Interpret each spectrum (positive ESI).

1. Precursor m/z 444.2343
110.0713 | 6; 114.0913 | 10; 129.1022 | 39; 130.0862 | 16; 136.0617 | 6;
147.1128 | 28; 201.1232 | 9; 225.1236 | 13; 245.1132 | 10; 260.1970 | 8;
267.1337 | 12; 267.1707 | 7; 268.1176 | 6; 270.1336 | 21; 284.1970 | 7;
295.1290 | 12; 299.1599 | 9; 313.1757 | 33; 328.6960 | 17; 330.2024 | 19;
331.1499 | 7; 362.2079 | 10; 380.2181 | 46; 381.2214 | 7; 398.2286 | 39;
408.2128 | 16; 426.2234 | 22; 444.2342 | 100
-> C20H34N3O8+; most likely C20H33N3O8 as [M+H]+. No structure assigned. Estimated probability 0.92. Retention 1.9 min.
Assigned peaks: 444.2342 C20H34N3O8+ (precursor); 426.2234 C20H32N3O7+ (loss of H2O); 408.2128 C20H30N3O6+ (loss of 2 H2O); 398.2286 C19H32N3O6+ (loss of CH2O2); 380.2181 C19H30N3O5+ (loss of CH2O2 + H2O); 362.2079 C19H28N3O4+ (loss of CH6O4); 331.1499 C14H23N2O7+; 330.2024 C15H28N3O5+; 313.1757 C15H25N2O5+; 299.1599 C14H23N2O5+; 295.1290 C14H19N2O5+; 284.1970 C14H26N3O3+; 270.1336 C13H20NO5+; 268.1176 C13H18NO5+; 267.1707 C14H23N2O3+; 267.1337 C13H19N2O4+; 260.1970 C12H26N3O3+; 245.1132 C10H17N2O5+; 225.1236 C11H17N2O3+; 201.1232 C9H17N2O3+; 147.1128 C6H15N2O2+; 130.0862 C6H12NO2+; 114.0913 C6H12NO+; 110.0713 C5H8N3+

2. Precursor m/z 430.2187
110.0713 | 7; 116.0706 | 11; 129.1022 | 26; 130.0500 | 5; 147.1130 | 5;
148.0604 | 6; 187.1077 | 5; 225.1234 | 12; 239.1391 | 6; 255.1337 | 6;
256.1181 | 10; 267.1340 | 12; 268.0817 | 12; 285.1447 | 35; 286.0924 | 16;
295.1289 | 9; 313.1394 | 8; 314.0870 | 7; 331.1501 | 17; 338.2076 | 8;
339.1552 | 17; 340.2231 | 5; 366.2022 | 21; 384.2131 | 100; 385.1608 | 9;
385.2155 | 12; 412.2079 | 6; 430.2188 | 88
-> C19H32N3O8+; most likely C19H31N3O8 as [M+H]+. No structure assigned. Estimated probability 0.95. Retention 1.9 min.
Assigned peaks: 430.2188 C19H32N3O8+ (precursor); 412.2079 C19H30N3O7+ (loss of H2O); 385.1608 C17H25N2O8+ (loss of C2H7N); 384.2131 C18H30N3O6+ (loss of CH2O2); 366.2022 C18H28N3O5+ (loss of CH2O2 + H2O); 340.2231 C17H30N3O4+ (loss of C2H2O4); 339.1552 C16H23N2O6+ (loss of C3H9NO2); 338.2076 C17H28N3O4+ (loss of C2H4O4); 331.1501 C14H23N2O7+ (loss of C5H9NO); 314.0870 C13H16NO8+; 313.1394 C14H21N2O6+; 295.1289 C14H19N2O5+; 286.0924 C12H16NO7+; 285.1447 C13H21N2O5+; 268.0817 C12H14NO6+; 267.1340 C13H19N2O4+; 256.1181 C12H18NO5+; 255.1337 C12H19N2O4+; 239.1391 C12H19N2O3+; 225.1234 C11H17N2O3+; 187.1077 C8H15N2O3+; 148.0604 C5H10NO4+; 147.1130 C6H15N2O2+; 130.0500 C5H8NO3+; 116.0706 C5H10NO2+; 110.0713 C5H8N3+

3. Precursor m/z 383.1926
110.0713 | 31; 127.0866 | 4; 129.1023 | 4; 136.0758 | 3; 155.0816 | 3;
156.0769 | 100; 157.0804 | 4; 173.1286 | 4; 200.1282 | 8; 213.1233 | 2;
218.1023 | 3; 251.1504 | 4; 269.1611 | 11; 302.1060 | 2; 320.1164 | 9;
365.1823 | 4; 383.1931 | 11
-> C17H27N4O6+; most likely C17H26N4O6 as [M+H]+. No structure assigned. Estimated probability 0.96. Retention 1.9 min.
Candidates for C17H26N4O6 [M+H]+, with the chance of each: CC(C)CC(NC(=O)CCCC(=O)O)C(=O)NC(Cc1cnc[nH]1)C(=O)O (in silico), p=14%; none of these, p=86%
Assigned peaks: 383.1931 C17H27N4O6+ (precursor); 365.1823 C17H25N4O5+ (loss of H2O); 269.1611 C12H21N4O3+; 200.1282 C10H18NO3+; 156.0769 C6H10N3O2+; 127.0866 C6H11N2O+; 110.0713 C5H8N3+

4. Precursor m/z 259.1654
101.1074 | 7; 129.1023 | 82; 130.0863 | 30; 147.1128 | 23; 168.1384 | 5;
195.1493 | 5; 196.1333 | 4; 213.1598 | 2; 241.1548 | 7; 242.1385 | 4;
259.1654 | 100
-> C12H23N2O4+; most likely C12H22N2O4 as [M+H]+. No structure assigned. Estimated probability 0.95. Retention 1.9 min.
Assigned peaks: 259.1654 C12H23N2O4+ (precursor); 242.1385 C12H20NO4+ (loss of NH3); 241.1548 C12H21N2O3+ (loss of H2O); 196.1333 C11H18NO2+ (loss of CH5NO2); 195.1493 C11H19N2O+ (loss of CH2O2 + H2O); 168.1384 C10H18NO+ (loss of C2H5NO3); 147.1128 C6H15N2O2+; 130.0863 C6H12NO2+; 101.1074 C5H13N2+

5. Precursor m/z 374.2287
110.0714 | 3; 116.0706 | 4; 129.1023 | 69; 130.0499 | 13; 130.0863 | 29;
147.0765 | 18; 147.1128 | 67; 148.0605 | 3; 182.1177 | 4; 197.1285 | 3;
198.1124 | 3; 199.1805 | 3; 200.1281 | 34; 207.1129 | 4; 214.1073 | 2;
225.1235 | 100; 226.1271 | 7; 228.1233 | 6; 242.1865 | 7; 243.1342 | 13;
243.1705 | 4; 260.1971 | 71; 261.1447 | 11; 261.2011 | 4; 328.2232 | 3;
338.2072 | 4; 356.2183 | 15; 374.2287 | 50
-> C17H32N3O6+; most likely C17H31N3O6 as [M+H]+. No structure assigned. Estimated probability 0.99. Retention 1.9 min.
Assigned peaks: 374.2287 C17H32N3O6+ (precursor); 356.2183 C17H30N3O5+ (loss of H2O); 338.2072 C17H28N3O4+ (loss of 2 H2O); 261.1447 C11H21N2O5+; 260.1971 C12H26N3O3+; 243.1705 C12H23N2O3+; 243.1342 C11H19N2O4+; 242.1865 C12H24N3O2+; 228.1233 C11H18NO4+; 225.1235 C11H17N2O3+; 200.1281 C10H18NO3+; 182.1177 C10H16NO2+; 147.1128 C6H15N2O2+; 147.0765 C5H11N2O3+; 130.0863 C6H12NO2+; 130.0499 C5H8NO3+; 116.0706 C5H10NO2+

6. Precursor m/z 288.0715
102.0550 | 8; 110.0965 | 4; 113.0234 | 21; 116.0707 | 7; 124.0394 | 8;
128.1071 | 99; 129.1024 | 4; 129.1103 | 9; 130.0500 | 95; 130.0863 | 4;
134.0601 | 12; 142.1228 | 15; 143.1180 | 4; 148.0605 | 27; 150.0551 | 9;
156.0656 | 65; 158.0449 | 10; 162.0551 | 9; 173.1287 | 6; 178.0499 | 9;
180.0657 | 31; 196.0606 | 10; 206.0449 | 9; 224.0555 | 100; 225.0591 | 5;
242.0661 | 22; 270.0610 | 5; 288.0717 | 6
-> Best ion formula, uncertain: C11H14NO8+. Class: Carboxylic acids and derivatives. Estimated probability 0.85. Retention 1.7 min.
Assigned peaks: 288.0717 C11H14NO8+ (precursor); 270.0610 C11H12NO7+ (loss of H2O); 242.0661 C10H12NO6+ (loss of CH2O2); 224.0555 C10H10NO5+ (loss of CH2O2 + H2O); 206.0449 C10H8NO4+ (loss of CH6O4); 196.0606 C9H10NO4+ (loss of C2H4O4); 180.0657 C9H10NO3+; 178.0499 C9H8NO3+; 162.0551 C9H8NO2+; 158.0449 C6H8NO4+; 156.0656 C7H10NO3+; 150.0551 C8H8NO2+; 148.0605 C5H10NO4+; 134.0601 C8H8NO+; 130.0500 C5H8NO3+; 124.0394 C6H6NO2+; 116.0707 C5H10NO2+; 113.0234 C5H5O3+; 102.0550 C4H8NO2+

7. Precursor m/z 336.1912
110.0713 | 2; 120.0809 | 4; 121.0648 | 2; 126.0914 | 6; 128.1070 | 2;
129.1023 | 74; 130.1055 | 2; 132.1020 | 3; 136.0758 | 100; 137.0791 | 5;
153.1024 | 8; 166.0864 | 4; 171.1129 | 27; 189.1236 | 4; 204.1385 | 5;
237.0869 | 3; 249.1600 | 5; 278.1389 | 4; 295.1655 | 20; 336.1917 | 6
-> C17H26N3O4+; most likely C17H25N3O4 as [M+H]+. No structure assigned. Estimated probability 0.99. Retention 1.8 min.
Assigned peaks: 336.1917 C17H26N3O4+ (precursor); 295.1655 C15H23N2O4+ (loss of C2H3N); 278.1389 C15H20NO4+ (loss of C2H6N2); 249.1600 C14H21N2O2+ (loss of C3H5NO2); 204.1385 C13H18NO+; 189.1236 C8H17N2O3+; 171.1129 C8H15N2O2+; 153.1024 C8H13N2O+; 136.0758 C8H10NO+; 126.0914 C7H12NO+

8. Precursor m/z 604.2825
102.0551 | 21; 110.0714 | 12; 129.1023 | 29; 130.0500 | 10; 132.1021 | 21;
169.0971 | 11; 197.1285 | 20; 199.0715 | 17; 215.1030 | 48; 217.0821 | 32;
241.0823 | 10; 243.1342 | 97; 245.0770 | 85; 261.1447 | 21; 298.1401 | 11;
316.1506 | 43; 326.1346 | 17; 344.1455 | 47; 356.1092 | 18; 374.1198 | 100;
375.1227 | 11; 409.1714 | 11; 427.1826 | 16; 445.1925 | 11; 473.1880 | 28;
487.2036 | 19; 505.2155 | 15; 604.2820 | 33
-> C25H42N5O12+; most likely C25H41N5O12 as [M+H]+. No structure assigned. Estimated probability 1.00. Retention 2.0 min.
Assigned peaks: 604.2820 C25H42N5O12+ (precursor); 505.2155 C20H33N4O11+ (loss of C5H9NO); 487.2036 C20H31N4O10+; 473.1880 C19H29N4O10+; 445.1925 C18H29N4O9+; 374.1198 C14H20N3O9+; 356.1092 C14H18N3O8+; 344.1455 C14H22N3O7+; 326.1346 C14H20N3O6+; 316.1506 C13H22N3O6+; 298.1401 C13H20N3O5+; 261.1447 C11H21N2O5+; 245.0770 C9H13N2O6+; 243.1342 C11H19N2O4+; 241.0823 C10H13N2O5+; 217.0821 C8H13N2O5+; 215.1030 C9H15N2O4+; 199.0715 C8H11N2O4+; 197.1285 C10H17N2O2+; 169.0971 C8H13N2O2+; 132.1021 C6H14NO2+; 130.0500 C5H8NO3+; 110.0714 C5H8N3+; 102.0551 C4H8NO2+

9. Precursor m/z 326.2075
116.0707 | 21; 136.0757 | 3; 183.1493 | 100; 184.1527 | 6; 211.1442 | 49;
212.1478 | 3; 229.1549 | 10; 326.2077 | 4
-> C16H28N3O4+; most likely C16H27N3O4 as [M+H]+. No structure assigned. Estimated probability 0.99. Retention 1.9 min.
Candidates for C16H27N3O4 [M+H]+, with the chance of each: Pro-Ile-Pro, CCC(C)C(NC(=O)C1CCCN1)C(=O)N1CCCC1C(=O)O, p=47%; Pro-Leu-Pro, CC(C)CC(NC(=O)C1CCCN1)C(=O)N1CCCC1C(=O)O, p=14%; none of these, p=39%
Assigned peaks: 326.2077 C16H28N3O4+ (precursor); 229.1549 C11H21N2O3+ (loss of C5H7NO); 211.1442 C11H19N2O2+; 183.1493 C10H19N2O+; 116.0707 C5H10NO2+

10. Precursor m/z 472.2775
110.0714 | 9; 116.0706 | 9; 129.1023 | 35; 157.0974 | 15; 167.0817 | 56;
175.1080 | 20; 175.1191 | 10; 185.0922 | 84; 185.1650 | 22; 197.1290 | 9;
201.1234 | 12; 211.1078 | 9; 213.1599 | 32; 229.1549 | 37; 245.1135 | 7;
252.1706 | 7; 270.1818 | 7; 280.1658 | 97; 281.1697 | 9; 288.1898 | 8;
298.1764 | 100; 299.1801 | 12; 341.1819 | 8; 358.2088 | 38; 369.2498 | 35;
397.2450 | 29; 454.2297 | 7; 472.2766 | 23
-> C21H38N5O7+; most likely C21H37N5O7 as [M+H]+. No structure assigned. Estimated probability 0.96. Retention 1.8 min.
Assigned peaks: 472.2766 C21H38N5O7+ (precursor); 397.2450 C19H33N4O5+ (loss of C2H5NO2); 369.2498 C18H33N4O4+; 358.2088 C15H28N5O5+; 341.1819 C15H25N4O5+; 298.1764 C14H24N3O4+; 280.1658 C14H22N3O3+; 270.1818 C13H24N3O3+; 252.1706 C13H22N3O2+; 245.1135 C10H17N2O5+; 229.1549 C11H21N2O3+; 213.1599 C11H21N2O2+; 211.1078 C10H15N2O3+; 201.1234 C9H17N2O3+; 197.1290 C10H17N2O2+; 185.1650 C10H21N2O+; 185.0922 C8H13N2O3+; 175.1191 C6H15N4O2+; 175.1080 C7H15N2O3+; 167.0817 C8H11N2O2+; 157.0974 C7H13N2O2+; 116.0706 C5H10NO2+; 110.0714 C5H8N3+

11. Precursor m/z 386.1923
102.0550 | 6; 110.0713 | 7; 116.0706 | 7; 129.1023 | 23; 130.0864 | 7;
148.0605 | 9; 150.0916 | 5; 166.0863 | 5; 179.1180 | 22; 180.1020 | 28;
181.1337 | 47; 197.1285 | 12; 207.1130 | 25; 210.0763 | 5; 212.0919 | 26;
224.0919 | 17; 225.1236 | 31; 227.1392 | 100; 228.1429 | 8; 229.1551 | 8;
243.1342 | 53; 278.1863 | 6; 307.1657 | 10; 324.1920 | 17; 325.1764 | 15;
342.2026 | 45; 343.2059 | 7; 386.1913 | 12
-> C17H28N3O7+; most likely C17H27N3O7 as [M+H]+. No structure assigned. Estimated probability 0.90. Retention 1.9 min.
Assigned peaks: 386.1913 C17H28N3O7+ (precursor); 342.2026 C16H28N3O5+ (loss of CO2); 325.1764 C16H25N2O5+ (loss of CH3NO2); 324.1920 C16H26N3O4+ (loss of CH2O3); 307.1657 C16H23N2O4+ (loss of CH5NO3); 278.1863 C15H24N3O2+; 243.1342 C11H19N2O4+; 229.1551 C11H21N2O3+; 227.1392 C11H19N2O3+; 225.1236 C11H17N2O3+; 224.0919 C11H14NO4+; 212.0919 C10H14NO4+; 210.0763 C10H12NO4+; 207.1130 C11H15N2O2+; 197.1285 C10H17N2O2+; 181.1337 C10H17N2O+; 180.1020 C10H14NO2+; 179.1180 C10H15N2O+; 166.0863 C9H12NO2+; 150.0916 C9H12NO+; 148.0605 C5H10NO4+; 130.0864 C6H12NO2+; 116.0706 C5H10NO2+; 110.0713 C5H8N3+; 102.0550 C4H8NO2+

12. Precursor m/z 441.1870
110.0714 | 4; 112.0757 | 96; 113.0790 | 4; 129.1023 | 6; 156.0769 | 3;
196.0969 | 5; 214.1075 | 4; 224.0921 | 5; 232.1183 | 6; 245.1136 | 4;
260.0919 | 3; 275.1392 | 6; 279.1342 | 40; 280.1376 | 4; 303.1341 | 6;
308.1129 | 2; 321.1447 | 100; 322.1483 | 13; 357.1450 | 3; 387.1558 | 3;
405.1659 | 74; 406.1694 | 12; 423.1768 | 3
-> C20H29N2O9+; most likely C20H28N2O9 as [M+H]+. No structure assigned. Estimated probability 0.97. Retention 1.7 min.
Assigned peaks: 405.1659 C20H25N2O7+ (loss of 2 H2O); 321.1447 C16H21N2O5+; 303.1341 C16H19N2O4+; 279.1342 C14H19N2O4+; 275.1392 C15H19N2O3+; 232.1183 C10H18NO5+; 224.0921 C11H14NO4+; 214.1075 C10H16NO4+; 196.0969 C10H14NO3+; 112.0757 C6H10NO+

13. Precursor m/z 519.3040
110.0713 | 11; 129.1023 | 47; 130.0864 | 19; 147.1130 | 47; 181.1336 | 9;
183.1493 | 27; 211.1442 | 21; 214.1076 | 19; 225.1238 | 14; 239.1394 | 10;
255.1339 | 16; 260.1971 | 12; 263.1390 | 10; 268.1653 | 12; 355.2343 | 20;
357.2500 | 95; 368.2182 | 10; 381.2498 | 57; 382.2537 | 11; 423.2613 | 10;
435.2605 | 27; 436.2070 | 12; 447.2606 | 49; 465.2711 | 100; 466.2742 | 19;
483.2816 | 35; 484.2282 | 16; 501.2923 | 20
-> C23H43N4O9+; most likely C23H42N4O9 as [M+H]+. No structure assigned. Estimated probability 0.90. Retention 1.8 min.
Assigned peaks: 501.2923 C23H41N4O8+ (loss of H2O); 483.2816 C23H39N4O7+ (loss of 2 H2O); 465.2711 C23H37N4O6+ (loss of 3 H2O); 423.2613 C21H35N4O5+ (loss of C2H8O4); 368.2182 C18H30N3O5+; 357.2500 C17H33N4O4+; 268.1653 C13H22N3O3+; 263.1390 C14H19N2O3+; 260.1971 C12H26N3O3+; 255.1339 C12H19N2O4+; 239.1394 C12H19N2O3+; 225.1238 C11H17N2O3+; 214.1076 C10H16NO4+; 211.1442 C11H19N2O2+; 183.1493 C10H19N2O+; 181.1336 C10H17N2O+; 147.1130 C6H15N2O2+; 130.0864 C6H12NO2+; 110.0713 C5H8N3+

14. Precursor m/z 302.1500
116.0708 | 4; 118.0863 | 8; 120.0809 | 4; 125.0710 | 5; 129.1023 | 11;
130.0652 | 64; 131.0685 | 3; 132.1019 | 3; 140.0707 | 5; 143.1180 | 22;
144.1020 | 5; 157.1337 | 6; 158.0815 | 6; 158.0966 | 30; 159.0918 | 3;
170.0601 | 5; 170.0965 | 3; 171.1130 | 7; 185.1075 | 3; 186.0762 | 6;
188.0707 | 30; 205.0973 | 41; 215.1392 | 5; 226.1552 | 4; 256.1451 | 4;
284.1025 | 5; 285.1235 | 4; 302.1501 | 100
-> C16H20N3O3+; most likely C16H19N3O3 as [M+H]+. No structure assigned. Estimated probability 0.96. Retention 1.9 min.
Candidates for C16H19N3O3 [M+H]+, with the chance of each: CC(NC(=O)C1Cc2c([nH]c3ccccc23)C(C)N1)C(=O)O (in silico), p=7%; prolyltryptophan, O=C(O)C(Cc1c[nH]c2ccccc12)NC(=O)C1CCCN1, p=6%; none of these, p=87%
Assigned peaks: 302.1501 C16H20N3O3+ (precursor); 285.1235 C16H17N2O3+ (loss of NH3); 256.1451 C15H18N3O+ (loss of CH2O2); 205.0973 C11H13N2O2+ (loss of C5H7NO); 188.0707 C11H10NO2+; 185.1075 C12H13N2+; 171.1130 C8H15N2O2+; 170.0965 C12H12N+; 170.0601 C11H8NO+; 159.0918 C10H11N2+; 158.0966 C11H12N+; 158.0815 C7H12NO3+; 144.1020 C7H14NO2+; 143.1180 C7H15N2O+; 140.0707 C7H10NO2+; 132.1019 C6H14NO2+; 130.0652 C9H8N+; 125.0710 C6H9N2O+; 118.0863 C5H12NO2+; 116.0708 C5H10NO2+

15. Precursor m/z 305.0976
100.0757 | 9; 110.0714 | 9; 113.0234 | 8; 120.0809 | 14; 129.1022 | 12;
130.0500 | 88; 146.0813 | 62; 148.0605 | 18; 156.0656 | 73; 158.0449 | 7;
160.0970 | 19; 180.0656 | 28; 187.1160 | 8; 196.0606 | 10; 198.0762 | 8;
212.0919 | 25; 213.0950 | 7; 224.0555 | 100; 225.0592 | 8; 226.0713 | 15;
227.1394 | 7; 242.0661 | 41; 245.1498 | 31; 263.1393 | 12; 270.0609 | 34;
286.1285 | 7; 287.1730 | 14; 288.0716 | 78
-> Ion formula C11H17N2O8+; adduct and structure open. Estimated probability 1.00. Retention 1.6 min.
Assigned peaks: 288.0716 C11H14NO8+ (loss of NH3); 270.0609 C11H12NO7+ (loss of H2O + NH3); 242.0661 C10H12NO6+ (loss of CH5NO2); 226.0713 C10H12NO5+ (loss of CH5NO3); 224.0555 C10H10NO5+ (loss of CH7NO3); 212.0919 C10H14NO4+ (loss of CH3NO4); 198.0762 C9H12NO4+; 196.0606 C9H10NO4+; 180.0656 C9H10NO3+; 160.0970 C7H14NO3+; 158.0449 C6H8NO4+; 156.0656 C7H10NO3+; 148.0605 C5H10NO4+; 146.0813 C6H12NO3+; 130.0500 C5H8NO3+; 113.0234 C5H5O3+; 100.0757 C5H10NO+

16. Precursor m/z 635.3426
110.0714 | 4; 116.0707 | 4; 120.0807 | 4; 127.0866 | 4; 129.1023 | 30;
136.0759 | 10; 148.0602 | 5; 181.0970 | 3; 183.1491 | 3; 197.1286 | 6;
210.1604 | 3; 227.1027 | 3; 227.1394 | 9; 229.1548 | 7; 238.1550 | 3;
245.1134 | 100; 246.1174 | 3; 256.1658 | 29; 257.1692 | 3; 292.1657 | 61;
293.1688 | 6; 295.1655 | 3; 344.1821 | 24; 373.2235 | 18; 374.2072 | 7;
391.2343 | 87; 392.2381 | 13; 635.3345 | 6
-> C30H47N6O9+; most likely C30H46N6O9 as [M+H]+. No structure assigned. Estimated probability 0.98. Retention 1.8 min.
Candidates for C30H46N6O9 [M+H]+, with the chance of each: CC(C)C(NC(=O)C(CCCCN)NC(=O)C(N)Cc1ccc(O)cc1)C(=O)N1CCCC1C(=O)NC(CCC(=O)O)C(=O)O (in silico), p=16%; none of these, p=84%
Assigned peaks: 635.3345 C30H47N6O9+ (precursor); 374.2072 C20H28N3O4+; 344.1821 C15H26N3O6+; 292.1657 C15H22N3O3+; 256.1658 C12H22N3O3+; 245.1134 C10H17N2O5+; 229.1548 C11H21N2O3+; 227.1394 C11H19N2O3+; 197.1286 C10H17N2O2+; 148.0602 C5H10NO4+; 136.0759 C8H10NO+; 110.0714 C5H8N3+

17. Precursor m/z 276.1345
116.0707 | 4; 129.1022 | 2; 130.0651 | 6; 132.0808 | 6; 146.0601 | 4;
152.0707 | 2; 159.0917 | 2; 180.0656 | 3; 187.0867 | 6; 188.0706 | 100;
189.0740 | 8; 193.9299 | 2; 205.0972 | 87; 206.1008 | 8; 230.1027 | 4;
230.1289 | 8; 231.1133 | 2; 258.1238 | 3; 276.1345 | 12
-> Ion formula C14H18N3O3+; adduct and structure open. Class: Carboxylic acids and derivatives. Estimated probability 1.00. Retention 1.7 min.
Assigned peaks: 276.1345 C14H18N3O3+ (precursor); 230.1289 C13H16N3O+ (loss of CH2O2); 205.0972 C11H13N2O2+ (loss of C3H5NO); 188.0706 C11H10NO2+ (loss of C3H8N2O); 187.0867 C11H11N2O+ (loss of C3H7NO2); 146.0601 C9H8NO+; 132.0808 C9H10N+; 130.0651 C9H8N+

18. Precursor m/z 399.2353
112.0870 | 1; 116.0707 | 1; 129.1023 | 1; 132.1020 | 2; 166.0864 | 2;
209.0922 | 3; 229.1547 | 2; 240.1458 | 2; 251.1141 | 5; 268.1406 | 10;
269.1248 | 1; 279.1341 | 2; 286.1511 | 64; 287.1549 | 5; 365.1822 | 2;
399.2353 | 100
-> C17H31N6O5+; most likely C17H30N6O5 as [M+H]+. No structure assigned. Estimated probability 0.97. Retention 1.8 min.
Assigned peaks: 399.2353 C17H31N6O5+ (precursor); 286.1511 C11H20N5O4+; 268.1406 C11H18N5O3+; 251.1141 C11H15N4O3+; 209.0922 C10H13N2O3+

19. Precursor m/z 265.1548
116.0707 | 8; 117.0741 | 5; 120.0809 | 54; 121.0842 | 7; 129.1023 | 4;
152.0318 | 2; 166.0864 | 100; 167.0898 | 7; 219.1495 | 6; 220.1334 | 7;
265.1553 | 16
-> C14H21N2O3+; most likely C14H20N2O3 as [M+H]+. No structure assigned. Estimated probability 0.99. Retention 2.0 min.
Candidates for C14H20N2O3 [M+H]+, with the chance of each: Valylphenylalanine, CC(C)C(N)C(=O)NC(Cc1ccccc1)C(=O)O, p=30%; none of these, p=70%
Assigned peaks: 265.1553 C14H21N2O3+ (precursor); 220.1334 C13H18NO2+ (loss of CH3NO); 219.1495 C13H19N2O+ (loss of CH2O2); 166.0864 C9H12NO2+ (loss of C5H9NO); 116.0707 C5H10NO2+

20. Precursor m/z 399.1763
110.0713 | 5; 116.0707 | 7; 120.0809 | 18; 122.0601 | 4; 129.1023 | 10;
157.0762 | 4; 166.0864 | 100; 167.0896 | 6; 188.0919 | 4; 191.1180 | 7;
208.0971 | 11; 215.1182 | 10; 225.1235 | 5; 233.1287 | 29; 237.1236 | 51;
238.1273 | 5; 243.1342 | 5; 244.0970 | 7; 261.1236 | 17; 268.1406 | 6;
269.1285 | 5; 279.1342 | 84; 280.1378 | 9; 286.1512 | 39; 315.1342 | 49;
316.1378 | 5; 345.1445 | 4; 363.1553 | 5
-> C18H27N2O8+; most likely C18H26N2O8 as [M+H]+. No structure assigned. Estimated probability 0.99. Retention 1.7 min.
Assigned peaks: 363.1553 C18H23N2O6+ (loss of 2 H2O); 345.1445 C18H21N2O5+ (loss of 3 H2O); 315.1342 C17H19N2O4+ (loss of CH8O4); 279.1342 C14H19N2O4+; 269.1285 C16H17N2O2+; 261.1236 C14H17N2O3+; 243.1342 C11H19N2O4+; 237.1236 C12H17N2O3+; 233.1287 C13H17N2O2+; 225.1235 C11H17N2O3+; 215.1182 C13H15N2O+; 208.0971 C11H14NO3+; 191.1180 C11H15N2O+; 166.0864 C9H12NO2+; 116.0707 C5H10NO2+

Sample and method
Organism or sample type: Pseudomonas sp. GM60
Instrument: Q Exactive
Study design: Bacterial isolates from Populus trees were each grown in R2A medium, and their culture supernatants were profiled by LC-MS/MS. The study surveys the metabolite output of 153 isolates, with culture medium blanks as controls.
Sample metadata: method: C18 reverse phase, positive mode, Q Exactive; strain: Pseudomonas sp. GM60; material: culture supernatant; extract: methanol-water (1:1); medium: R2A
Dataset: Populus trees 153 microbial isolates
Repository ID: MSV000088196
